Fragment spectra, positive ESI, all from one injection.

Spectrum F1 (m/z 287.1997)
57.0707:130[C4H9+] 67.0549:89[C5H7+] 69.0707:114[C5H9+] 71.0862:91[C5H11+] 81.0707:102[C6H9+] 83.0864:102[C6H11+] 90.9774:98 95.0863:131[C7H11+ loss of C12H16O2] 97.1018:45[C7H13+ loss of C12H14O2] 104.1078:85 109.1024:111 149.0598:214[C9H9O2+ loss of C10H18] 163.0753:164[C10H11O2+ loss of C9H16] 165.0925:92 165.1157:100 175.0768:52 184.0758:126 189.0929:69 191.1065:999[C12H15O2+ loss of C7H12] 192.1131:123 205.1222:771[C13H17O2+ loss of C6H10] 206.1288:124 217.1222:469[C14H17O2+ loss of C5H10] 218.1284:84 231.1404:91 240.1027:119 245.1533:339[C16H21O2+ loss of C3H6] 287.1998:339[precursor]
-> The ion is C19H27O2+. Estimated probability 0.99. RT 291 s.

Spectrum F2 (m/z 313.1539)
95.0863:12 120.0807:999[C8H10N+ loss of C10H11NO3] 121.0842:110 166.0858:60[C9H12NO2+ loss of C9H9NO] 181.0858:12 266.9132:10 268.0966:84[C16H14NO3+ loss of C2H7N] 286.1105:46
-> Phe-Phe, NC(Cc1ccccc1)C(=O)NC(Cc1ccccc1)C(=O)O or a close isomer (C18H20N2O3, [M+H]+). Class: Carboxylic acids and derivatives. Estimated probability 0.94. RT 135 s.
Structure candidates for C18H20N2O3 [M+H]+, most likely first: Phe-Phe, NC(Cc1ccccc1)C(=O)NC(Cc1ccccc1)C(=O)O: 94%; not listed: 6%

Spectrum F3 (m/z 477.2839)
81.0702:70[C6H9+] 83.0860:93[C6H11+] 85.0295:63 91.9268:75 95.0863:121[C7H11+] 107.0863:98[C8H11+] 119.0869:370 121.1021:87[C9H13+] 123.1176:89[C9H15+] 123.9655:63 133.0663:270 135.0818:87 135.1184:62 141.0200:66 147.1185:98 149.1339:91 201.1650:80 283.2412:999[C21H31+ loss of C6H10O7] 284.2213:73 284.2491:343[C21H32+•] 301.2549:139 337.2811:104 425.5056:72
-> The ion is C27H41O7+. Estimated probability 0.91. RT 230 s.
Structure candidates, most likely first: CC(OC1OC(C(=O)O)C(O)C(O)C1O)C1CCC2C3CC(O)C4CC(O)CCC4(C)C3CCC12C as [M+H-2H2O]+: 18%; CC(=O)C1CCC2C3CCC4CC(OC5OC(C(=O)O)C(O)C(O)C5O)CCC4(C)C3CCC12C as [M+H-H2O]+ (in silico): 12%; not listed: 70%

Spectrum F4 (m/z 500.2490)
89.0601:95[C4H9O2+] 98.0212:43 126.0229:68 127.1136:49 141.0104:44 141.0202:246 151.0752:999[C9H11O2+] 151.1133:65 152.0800:73 160.1703:53[C9H22NO+] 163.0773:382 175.0763:54 191.1063:474[C12H15O2+] 202.1108:62 209.1344:54 217.0675:54 217.0880:77 289.1790:765[C18H25O3+] 290.1861:102[C18H26O3+•] 291.0900:70 307.1938:67 319.2421:47 321.2532:47 338.2589:96 356.2991:60 414.9576:48 463.2753:97 464.2742:52
-> The ion is C24H38NO10+. Estimated probability 0.99. RT 216 s.

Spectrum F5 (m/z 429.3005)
81.0699:480 83.0857:204 93.0699:243 95.0854:593[C7H11+] 105.0709:186 107.0856:346[C8H11+] 109.1013:386[C8H13+] 119.0870:221 121.1011:397[C9H13+] 123.1167:264[C9H15+] 133.0648:312 133.1029:344 135.1185:427 147.1167:309[C11H15+] 149.1325:327[C11H17+] 161.1322:429[C12H17+] 163.1479:220[C12H19+] 175.1483:352[C13H19+] 184.0762:250 189.1637:297[C14H21+] 201.1638:306[C15H21+] 203.1827:237 215.1793:352[C16H23+] 217.1984:140 243.2141:190 257.2302:197 385.3097:227 429.3002:999[precursor]
-> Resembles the [M+H-2H2O]+ spectrum of a known compound (CC(CC(O)C(=O)O)C1CCC2C3C(O)CC4CC(O)CCC4(C)C3CCC12C, m/z 373.2737); the precursor differs by +C3H4O. That gives C27H41O4+. The scaffold is a hypothesis. RT 292 s.

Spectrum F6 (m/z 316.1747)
56.0502:82[C3H6N+] 62.0605:60[C2H8NO+] 72.0814:18 81.0706:115[C6H9+] 95.0856:28 100.0755:166[C5H10NO+] 102.0913:999[C5H12NO+] 103.0956:79 116.0716:120 123.1167:276[C9H15+ loss of C6H11NO6] 142.0874:27 175.0991:32 184.1714:40 198.1492:237[C11H20NO2+ loss of C4H6O4] 232.9309:26 292.0390:22 316.1790:404[precursor]
-> Likely formula C15H25NO6 ([M+H]+, ion C15H26NO6+). Estimated probability 0.94. RT 104 s.
Structure candidates for C15H25NO6 [M+H]+, most likely first: CC1(C)CC(OC(=O)CCC(=O)O)CC(C)(C)N1CC(=O)O (in silico): 17%; C=CC(=O)OCCOC(=O)OC1CC(C)(C)N(O)C(C)(C)C1: 5%; not listed: 78%

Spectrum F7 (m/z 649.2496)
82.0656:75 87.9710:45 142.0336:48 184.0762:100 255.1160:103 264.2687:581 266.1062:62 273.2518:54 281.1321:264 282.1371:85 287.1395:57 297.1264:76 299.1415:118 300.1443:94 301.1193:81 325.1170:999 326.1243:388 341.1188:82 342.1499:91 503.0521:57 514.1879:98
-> Unassigned. RT 211 s.

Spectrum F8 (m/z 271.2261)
55.0546:256[C4H7+] 57.0339:242[C3H5O+] 57.0703:714[C4H9+] 67.0545:356[C5H7+] 69.0701:875[C5H9+] 71.0493:546[C4H7O+] 71.0858:493[C5H11+] 81.0699:763[C6H9+ loss of C10H22O3] 83.0856:768[C6H11+ loss of C10H20O3] 85.0648:562[C5H9O+ loss of C11H22O2] 93.0699:214[C7H9+ loss of C9H22O3] 95.0854:999[C7H11+ loss of C9H20O3] 97.1011:818[C7H13+ loss of C9H18O3] 99.0803:378[C6H11O+ loss of C10H20O2] 107.0855:239[C8H11+ loss of C8H20O3] 109.1011:659[C8H13+ loss of C8H18O3] 111.1168:400[C8H15+ loss of C8H16O3] 121.1011:399[C9H13+ loss of C7H18O3] 123.1168:482[C9H15+ loss of C7H16O3] 133.1012:227[C10H13+ loss of C6H18O3] 135.1168:366[C10H15+ loss of C6H16O3] 137.1327:276[C10H17+ loss of C6H14O3] 147.1185:237 161.1326:193 207.2106:195[C15H27+ loss of CH2O2 + H2O] 217.1950:388[C16H25+ loss of 3 H2O] 235.2049:251[C16H27O+ loss of 2 H2O] 271.2267:848[precursor]
-> The ion is C16H31O3+. Class: Fatty Acyls. Estimated probability 1.00. RT 309 s.

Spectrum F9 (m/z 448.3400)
55.0550:31[C4H7+] 60.0811:268[C3H10N+] 67.0544:161[C5H7+] 69.0706:108[C5H9+] 79.0550:77[C6H7+] 81.0699:185[C6H9+] 83.0858:52[C6H11+] 85.0283:999[C4H5O2+] 91.0547:28[C7H7+] 93.0705:108[C7H9+] 95.0854:151[C7H11+] 105.0705:39[C8H9+] 107.0863:94[C8H11+] 109.1020:42[C8H13+] 119.0869:76 121.1021:88[C9H13+] 123.1182:36 133.1025:42 135.1182:71 144.1038:73 147.1172:47[C11H15+] 157.0511:36 161.1342:28 171.1184:28 184.0760:123 395.2635:36 413.2763:77 448.3419:673[precursor]
-> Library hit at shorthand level: CAR 20:4 | C27H45NO4 | [M+H]+. RT 301 s.

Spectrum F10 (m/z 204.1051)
55.0550:149[C4H7+ loss of C5H11NO2S] 58.9957:176[C2H3S+ loss of C7H15NO2] 60.0447:549[C2H6NO+ loss of C7H12OS] 73.0110:119[C3H5S+ loss of C6H13NO2] 81.0700:552[C6H9+ loss of C3H9NO2S] 83.0862:130[C6H11+ loss of C3H7NO2S] 84.9597:255 86.9907:196[C3H3OS+ loss of C6H15NO] 100.1119:999[C6H14N+ loss of C3H4O2S] 115.0586:170 116.0540:143 118.0651:502[C8H8N+ loss of CH10O2S] 128.9504:249 130.0654:425 139.9823:563 141.0746:146 144.0822:160 146.0602:479 146.9615:267 158.0995:463[C8H16NS+ loss of CH2O2] 160.0756:722 163.0025:373 163.9400:392 170.0620:206 181.9530:213 187.0785:991[C9H15O2S+ loss of NH3] 188.0732:620[C8H14NO2S+ loss of CH4] 204.1047:642[precursor]
-> Likely formula C9H17NO2S ([M+H]+, ion C9H18NO2S+). Estimated probability 0.94. RT 137 s.
Structure candidates for C9H17NO2S [M+H]+, most likely first: 2-pentyl-1,3-thiazolidine-4-carboxylic acid, CCCCCC1NC(C(=O)O)CS1: 50%; 2-pentan-2-yl-1,3-thiazolidine-4-carboxylic acid, CCCC(C)C1NC(C(=O)O)CS1: 7%; not listed: 43%

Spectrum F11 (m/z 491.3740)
57.0703:314[C4H9+] 67.0545:520[C5H7+] 69.0701:593[C5H9+] 71.0858:401 81.0699:853[C6H9+] 83.0855:424[C6H11+] 93.0697:568[C7H9+] 95.0854:795[C7H11+] 97.1011:327 99.0803:271[C6H11O+] 105.0699:303[C8H9+] 107.0854:476[C8H11+] 109.1011:486[C8H13+] 119.0855:436[C9H11+] 121.1012:476[C9H13+] 123.1168:359[C9H15+] 131.0856:365[C10H11+] 133.1012:375[C10H13+] 135.1170:335[C10H15+] 145.1011:376[C11H13+] 161.1324:306[C12H17+] 163.1479:272[C12H19+] 175.1481:331[C13H19+] 439.3575:418 455.3523:296[C30H47O3+ loss of 2 H2O] 457.3690:481 473.3617:437[C30H49O4+ loss of H2O] 491.3757:999[precursor]
-> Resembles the [M+H-H2O]+ spectrum of Panaxatriol (CC1(C)CCCC(C)(C2CCC3(C)C2C(O)CC2C4(C)CCC(O)C(C)(C)C4C(O)CC23C)O1, m/z 459.3833); the precursor differs by +O2. That gives C30H51O5+. Likely change: two more oxygens. The formula is firmer than the structure. RT 332 s.

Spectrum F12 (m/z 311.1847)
57.0702:142[C4H9+] 73.0291:36 81.0706:21 91.0547:14 95.0862:39 108.0455:12 109.1020:14 111.0449:21 123.0428:12 123.0821:15 135.1176:12 153.0565:59 156.0785:40 181.0518:40 181.1241:12 185.0502:13 191.1094:41 209.1172:999[C12H17O3+ loss of C5H10O2] 210.1205:152 228.1293:16 237.1117:842[C13H17O4+ loss of C4H10O] 238.1151:161 239.1525:12 255.1222:137[C13H19O5+ loss of C4H8] 256.1288:39 269.1155:34 293.1739:70[C17H25O4+ loss of H2O] 311.1878:60[precursor]
-> Best ion formula, uncertain: C17H27O5+. Estimated probability 0.83. RT 267 s.

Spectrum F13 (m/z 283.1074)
55.0187:69[C3H3O+] 57.0707:57[C4H9+] 67.0548:20 69.0706:30 71.0863:24 81.0704:19 83.0863:21 85.1017:19 95.0863:20 97.1017:21 107.0863:20 121.1029:21 123.0818:18 212.0959:28 213.1056:145 214.1075:18 225.0687:20 226.0733:293[C13H10N2O2+•] 227.0809:56[C13H11N2O2+ loss of C3H4O] 227.1194:43 229.0966:170[C13H13N2O2+ loss of C3H2O] 230.1037:25 240.0895:106[C14H12N2O2+•] 241.0745:52 241.0967:999[C14H13N2O2+ loss of C2H2O] 242.1040:134[C14H14N2O2+•] 255.1133:122[C15H15N2O2+ loss of CO] 283.1073:273[precursor]
-> The ion is C16H15N2O3+. This ion alone may not settle the call. Estimated probability 0.91. RT 175 s.

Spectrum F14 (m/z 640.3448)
67.0544:130[C5H7+] 69.0701:84[C5H9+] 79.0543:69[C6H7+] 81.0699:188[C6H9+] 83.0855:66[C6H11+] 86.0600:85[C4H8NO+] 91.0541:52[C7H7+] 93.0698:68[C7H9+] 95.0854:153[C7H11+] 106.0651:82[C7H8N+] 109.1011:59[C8H13+] 121.1013:51[C9H13+] 122.0600:388[C7H8NO+] 134.0599:64[C8H8NO+] 140.0706:322[C7H10NO2+] 152.0705:237[C8H10NO2+] 170.0809:122[C8H12NO3+] 188.0916:425[C8H14NO4+] 206.1021:75[C8H16NO5+] 220.0366:195[C7H11NO5P+] 276.0621:49[C10H15NO6P+] 294.0727:52[C10H17NO7P+] 337.2726:999[C21H37O3+] 338.2765:247 538.2932:167[C28H45NO7P+ loss of CH10O5] 539.2961:69 556.3021:226[C28H47NO8P+ loss of CH8O4] 557.3052:106
-> Likely formula C29H54NO12P ([M+H]+, ion C29H55NO12P+). Estimated probability 0.91. RT 297 s.
Structure candidates for C29H54NO12P [M+H]+, most likely first: CCCCCC=CCC=CCCCCCCCC(=O)OCC(O)COP(=O)(O)OCCNCC1(O)OCC(O)C(O)C1O: 39%; CCCCCC=CCC=CCCCCCCCC(=O)OC(CO)COP(=O)(O)OCCNCC1(O)OCC(O)C(O)C1O: 27%; Hexosyl LPE 18:2, CCCCCC=CCC=CCCCCCCCC(=O)OC(CO)COP(=O)(O)OCCNC1OC(CO)C(O)C(O)C1O: 6%; not listed: 28%

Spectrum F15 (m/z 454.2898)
57.0338:24[C3H5O+] 57.0703:120[C4H9+] 62.0604:238[C2H8NO+] 67.0544:23[C5H7+] 69.0701:30[C5H9+] 71.0857:114[C5H11+] 81.0699:48[C6H9+] 83.0855:48[C6H11+] 85.1011:78[C6H13+] 95.0854:80[C7H11+] 97.1010:31[C7H13+] 109.1012:42[C8H13+] 123.1169:33[C9H15+] 142.0262:15[C2H9NO4P+] 155.0103:81[C3H8O5P+] 184.0736:24 198.0524:16[C5H13NO5P+] 216.0663:21 239.2370:20[C16H31O+] 282.2780:112[C18H36NO+ loss of C3H9O6P] 283.2819:21 313.2381:46 313.2725:999[C19H37O3+ loss of C2H8NO4P] 314.2758:251 315.2789:18 393.2394:29[C19H38O6P+ loss of C2H7NO] 436.2823:20[C21H43NO6P+ loss of H2O] 447.3474:20
-> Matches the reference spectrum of LPE 16:0: C21H44NO7P, ion [M+H]+. RT 304 s.

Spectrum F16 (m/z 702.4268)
60.0811:22 86.0964:168[C5H12N+] 89.0603:12 90.9764:20 95.0862:10 97.1009:15 104.1071:13 124.9998:47 125.0975:11 146.9816:52[C2H5NaO4P+] 184.0733:999 185.0768:35 327.2269:21 339.2900:15 373.2332:20 519.3657:104 520.3676:37 643.3560:34 644.3590:17
-> The ion is C34H66NNaO10P+. Class: Glycerophospholipids. Estimated probability 0.97. RT 332 s.

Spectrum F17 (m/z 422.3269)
55.0548:19 57.0706:12 60.0812:228[C3H10N+] 67.0545:164[C5H7+] 69.0705:31 81.0699:225[C6H9+] 82.0732:16 83.0863:31 85.0284:999[C4H5O2+] 86.0322:29 86.0969:22 91.1122:12 93.0702:30 95.0854:208[C7H11+] 104.1073:16 107.0872:19 109.1012:108[C8H13+] 118.0739:12 119.0866:24 121.1023:25 123.1180:80 131.0872:17 135.1180:16 144.1031:29 145.1018:17 184.0760:153[C12H10NO+] 363.2534:19 422.3270:651[precursor]
-> [M+H]+ of CAR 18:3, C25H43NO4 (rule-based lipid annotation). The chain is known only by its carbons and double bonds. RT 295 s.

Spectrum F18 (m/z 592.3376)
60.0814:68[C3H10N+] 86.0963:545[C5H12N+] 89.0603:95 104.1069:809[C5H14NO+] 107.0865:45 146.9835:174[C4H4O4P+] 184.0734:999 299.0066:84 533.2761:187
-> The ion is C30H52NNaO7P+. Class: Glycerophospholipids. This ion alone may not settle the call. Estimated probability 0.98. RT 306 s.

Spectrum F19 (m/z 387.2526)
67.0549:102[C5H7+] 69.0705:86[C5H9+] 81.0707:344[C6H9+] 83.0864:263[C6H11+] 85.0289:131[C4H5O2+] 95.0853:559[C7H11+] 97.0655:126[C6H9O+] 101.0605:121[C5H9O2+] 109.1024:551 123.0811:82[C8H11O+] 125.0974:131 131.0870:98 145.1026:85 183.1763:84 199.1498:125 227.1462:228 241.1602:122 245.1570:349 261.1875:242 268.1849:231 269.1913:92[C19H25O+ loss of C5H10O3] 333.2252:121 351.2327:400[C24H31O2+ loss of 2 H2O] 352.2392:86 353.2522:88 369.2418:999[C24H33O3+ loss of H2O] 370.2521:301[C24H34O3+•] 387.2575:379
-> The ion is C24H35O4+. Estimated probability 0.98. RT 253 s.
Structure candidates for C24H34O4 [M+H]+, most likely first: 3,12-Dioxochol-4-en-24-oic Acid, CC(CCC(=O)O)C1CCC2C3CCC4=CC(=O)CCC4(C)C3CC(=O)C12C: 8%; 1,7-Dioxo-5beta-chol-2-en-24-oic acid, CC(CCC(=O)O)C1CCC2C3C(=O)CC4CC=CC(=O)C4(C)C3CCC12C: 3%; not listed: 89%

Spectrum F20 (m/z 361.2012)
57.0706:34 81.0705:45[C6H9+] 89.0606:32 93.0703:51[C7H9+] 97.0652:91[C6H9O+] 105.0705:35[C8H9+] 107.0861:46[C8H11+] 109.0658:39 119.0871:32 121.0648:260[C8H9O+] 123.0811:83[C8H11O+] 133.1028:32 135.0816:31 135.1177:41[C10H15+] 139.0758:32[C8H11O2+] 145.1026:56 147.0816:40 163.1116:708[C11H15O+ loss of C10H14O4] 164.1165:52 171.1191:30 187.1145:35 265.1602:29 267.1769:40 283.1716:45 285.1874:36 325.1209:46 343.1927:71 361.2010:999[precursor]
-> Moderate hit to Cortisone, CC12CCC(=O)C=C1CCC1C2C(=O)CC2(C)C1CCC2(O)C(=O)CO; C21H28O5 as [M+H]+. The formula is firmer than the structure. RT 195 s.

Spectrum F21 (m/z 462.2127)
57.0343:37 61.0290:30 62.0826:20 69.0337:272[C4H5O+] 72.9867:24 83.0497:55[C5H7O+] 85.0290:54[C4H5O2+] 87.0445:26 89.0600:29 91.0395:26 107.0859:45[C8H11+] 111.0450:82[C6H7O2+] 119.0855:999[C9H11+] 120.0899:95 121.1015:31 129.0561:141 133.0648:247[C9H9O+] 135.0807:165[C9H11O+] 147.0653:276[C6H11O4+] 149.0598:191[C9H9O2+] 163.0395:36 165.0563:44 265.1244:48 272.8663:26 283.1357:28 311.1155:33
-> Likely formula C24H28O8 ([M+NH4]+, ion C24H32NO8+). Estimated probability 0.98. RT 236 s.

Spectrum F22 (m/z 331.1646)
85.0282:21 151.0752:16 212.1068:28 224.1068:100[C15H14NO+ loss of C3H9NO3] 225.1099:21 226.1081:18 226.1233:20 236.1069:46[C16H14NO+ loss of C2H9NO3] 239.0938:37 239.1172:262[C15H15N2O+ loss of C3H8O3] 240.1012:34 240.1207:45 242.1167:21 253.1327:25 254.1169:999[C16H16NO2+ loss of C2H7NO2] 255.1205:206 264.1007:22 268.1317:30 271.1428:33 281.1279:69[C17H17N2O2+ loss of CH6O2] 282.1109:177[C17H16NO3+ loss of CH7NO] 283.1144:48 296.1270:133[C18H18NO3+ loss of H2O + NH3] 297.1308:30 299.1379:141[C17H19N2O3+ loss of CH4O] 300.1418:31 314.1378:55[C18H20NO4+ loss of NH3] 331.1639:168[precursor]
-> Likely formula C18H22N2O4 ([M+H]+, ion C18H23N2O4+). Estimated probability 0.82. RT 108 s.

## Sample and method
Sample origin: Homo sapiens
Instrument: Q Exactive
Preparation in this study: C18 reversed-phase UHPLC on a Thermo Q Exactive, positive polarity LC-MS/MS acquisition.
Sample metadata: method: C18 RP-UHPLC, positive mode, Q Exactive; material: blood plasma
Dataset: ONR HumanStudy
